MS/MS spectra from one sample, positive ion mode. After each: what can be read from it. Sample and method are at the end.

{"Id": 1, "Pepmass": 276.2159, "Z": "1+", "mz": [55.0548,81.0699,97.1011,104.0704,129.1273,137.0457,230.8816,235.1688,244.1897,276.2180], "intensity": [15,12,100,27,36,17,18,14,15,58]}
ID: Composition C14H30NO4+; not identified further. Confidence 0.99. RT = 2.7 min.
Peak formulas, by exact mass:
55.0548 C4H7+
81.0699 C6H9+
97.1011 C7H13+
104.0704 C4H10NO2+
129.1273 C8H17O+
244.1897 C13H26NO3+ (loss of CH4O)
276.2180 C14H30NO4+ (precursor)

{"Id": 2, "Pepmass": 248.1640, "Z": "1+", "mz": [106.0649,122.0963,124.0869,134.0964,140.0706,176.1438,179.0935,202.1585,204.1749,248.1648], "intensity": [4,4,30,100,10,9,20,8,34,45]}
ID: Composition C15H22NO2+; not identified further. Confidence 0.99. RT = 2.8 min.
Peak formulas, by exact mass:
106.0649 C7H8N+
122.0963 C8H12N+
134.0964 C9H12N+
140.0706 C7H10NO2+
176.1438 C12H18N+ (loss of C3H4O2)
179.0935 C10H13NO2+•
202.1585 C14H20N+ (loss of CH2O2)
204.1749 C14H22N+ (loss of CO2)
248.1648 C15H22NO2+ (precursor)

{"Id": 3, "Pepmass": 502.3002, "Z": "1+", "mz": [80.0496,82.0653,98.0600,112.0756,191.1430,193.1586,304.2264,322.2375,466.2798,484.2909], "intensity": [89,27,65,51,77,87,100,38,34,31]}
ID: Likely formula C25H43NO9 ([M+H]+, ion C25H44NO9+). Confidence 0.94. RT = 2.8 min.
Peak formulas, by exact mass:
80.0496 C5H6N+
82.0653 C5H8N+
98.0600 C5H8NO+
112.0756 C6H10NO+
191.1430 C13H19O+
193.1586 C13H21O+
304.2264 C19H30NO2+
322.2375 C19H32NO3+
466.2798 C25H40NO7+ (loss of 2 H2O)
484.2909 C25H42NO8+ (loss of H2O)

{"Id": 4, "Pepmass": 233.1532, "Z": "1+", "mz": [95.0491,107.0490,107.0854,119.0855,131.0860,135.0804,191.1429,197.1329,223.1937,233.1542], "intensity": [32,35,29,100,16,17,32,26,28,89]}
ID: Composition C15H21O2+; not identified further. Confidence 1.00. RT = 2.9 min.
Peak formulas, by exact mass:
95.0491 C6H7O+
107.0490 C7H7O+
107.0854 C8H11+
119.0855 C9H11+
131.0860 C10H11+
135.0804 C9H11O+ (loss of C6H10O)
191.1429 C13H19O+ (loss of C2H2O)
197.1329 C15H17+ (loss of 2 H2O)
233.1542 C15H21O2+ (precursor)

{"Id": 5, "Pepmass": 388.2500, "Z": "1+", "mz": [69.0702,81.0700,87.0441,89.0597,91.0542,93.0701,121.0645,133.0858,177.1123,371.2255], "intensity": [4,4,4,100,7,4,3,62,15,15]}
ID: Formula only (level 4): ion C20H38NO4S+; adduct uncertain. RT = 3.2 min.
Peak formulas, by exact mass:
81.0700 C6H9+
87.0441 C4H7O2+
91.0542 C7H7+
371.2255 C20H35O4S+ (loss of NH3)

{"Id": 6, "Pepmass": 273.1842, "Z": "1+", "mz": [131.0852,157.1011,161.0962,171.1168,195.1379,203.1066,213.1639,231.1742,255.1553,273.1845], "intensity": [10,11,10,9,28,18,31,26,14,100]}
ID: Composition C18H25O2+; not identified further. Confidence 1.00. RT = 3.4 min.
Peak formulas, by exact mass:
131.0852 C10H11+
157.1011 C12H13+
161.0962 C11H13O+
171.1168 C13H15+
195.1379 C12H19O2+ (loss of C6H6)
203.1066 C13H15O2+ (loss of C5H10)
213.1639 C16H21+ (loss of C2H4O2)
231.1742 C16H23O+ (loss of C2H2O)
273.1845 C18H25O2+ (precursor)

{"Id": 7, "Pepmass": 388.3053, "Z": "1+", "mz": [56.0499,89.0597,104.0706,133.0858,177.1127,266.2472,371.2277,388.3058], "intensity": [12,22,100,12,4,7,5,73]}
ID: Best ion formula, uncertain: C21H42NO5+. Confidence 0.65. RT = 3.4 min.
Peak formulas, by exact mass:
56.0499 C3H6N+
104.0706 C4H10NO2+
266.2472 C17H32NO+
388.3058 C21H42NO5+ (precursor)

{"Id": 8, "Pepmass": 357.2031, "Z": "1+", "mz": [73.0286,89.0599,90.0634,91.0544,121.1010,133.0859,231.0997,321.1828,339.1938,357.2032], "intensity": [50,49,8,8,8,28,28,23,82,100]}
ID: Likely formula C20H30O4 ([M+Na]+, ion C20H30NaO4+). Confidence 0.95. RT = 3.5 min.
Peak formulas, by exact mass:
73.0286 C3H5O2+
91.0544 C7H7+
121.1010 C9H13+
231.0997 C12H16NaO3+
339.1938 C20H28NaO3+ (loss of H2O)
357.2032 C20H30NaO4+ (precursor)

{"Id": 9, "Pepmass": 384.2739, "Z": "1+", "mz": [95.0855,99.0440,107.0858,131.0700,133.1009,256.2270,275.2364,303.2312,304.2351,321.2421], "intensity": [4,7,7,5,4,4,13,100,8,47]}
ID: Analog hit: 5-(1,2,4a,5-tetramethyl-7-oxo-3,4,8,8a-tetrahydro-2H-naphthalen-1-yl)-3-methylpentanoic acid | CC1=CC(=O)CC2C1(C)CCC(C)C2(C)CCC(C)CC(=O)O | [M+NH4]+ | delta +46.0055 | +CH2O2. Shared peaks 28, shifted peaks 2. So [M+NH4]+ of C21H34O5. The formula is firmer than the structure. RT = 3.7 min.
Peak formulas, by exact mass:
95.0855 C7H11+
107.0858 C8H11+
133.1009 C10H13+
275.2364 C19H31O+
303.2312 C20H31O2+ (loss of CH7NO3)
321.2421 C20H33O3+ (loss of CH5NO2)

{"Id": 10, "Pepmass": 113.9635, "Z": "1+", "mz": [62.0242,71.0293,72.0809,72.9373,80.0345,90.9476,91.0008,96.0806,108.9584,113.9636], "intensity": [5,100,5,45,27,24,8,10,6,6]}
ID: Unassigned. RT = 3.7 min

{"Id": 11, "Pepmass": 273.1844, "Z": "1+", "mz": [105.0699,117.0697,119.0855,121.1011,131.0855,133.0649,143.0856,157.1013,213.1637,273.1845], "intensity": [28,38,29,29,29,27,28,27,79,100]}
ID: Composition C18H25O2+; not identified further. Confidence 1.00. RT = 3.8 min.
Peak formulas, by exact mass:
105.0699 C8H9+
117.0697 C9H9+
119.0855 C9H11+
121.1011 C9H13+
131.0855 C10H11+
133.0649 C9H9O+
143.0856 C11H11+
157.1013 C12H13+
213.1637 C16H21+ (loss of C2H4O2)
273.1845 C18H25O2+ (precursor)

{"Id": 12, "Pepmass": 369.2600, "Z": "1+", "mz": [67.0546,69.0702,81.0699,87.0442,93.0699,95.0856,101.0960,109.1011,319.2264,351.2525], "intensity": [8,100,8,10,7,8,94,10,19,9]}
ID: Composition C21H37O5+; not identified further. Confidence 1.00. RT = 3.9 min.
Peak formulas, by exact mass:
67.0546 C5H7+
69.0702 C5H9+
81.0699 C6H9+
87.0442 C4H7O2+
93.0699 C7H9+
95.0856 C7H11+
101.0960 C6H13O+
109.1011 C8H13+
319.2264 C20H31O3+ (loss of CH6O2)
351.2525 C21H35O4+ (loss of H2O)

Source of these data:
Source given for the study: environmental samples
Mass spectrometer: Q Exactive
Preparation in this study: C18 reversed-phase UHPLC on a Thermo Q Exactive, positive-mode data-dependent LC-MS/MS.
Method: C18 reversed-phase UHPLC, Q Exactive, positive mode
Project: EMP 500 Metabolomics
Keywords: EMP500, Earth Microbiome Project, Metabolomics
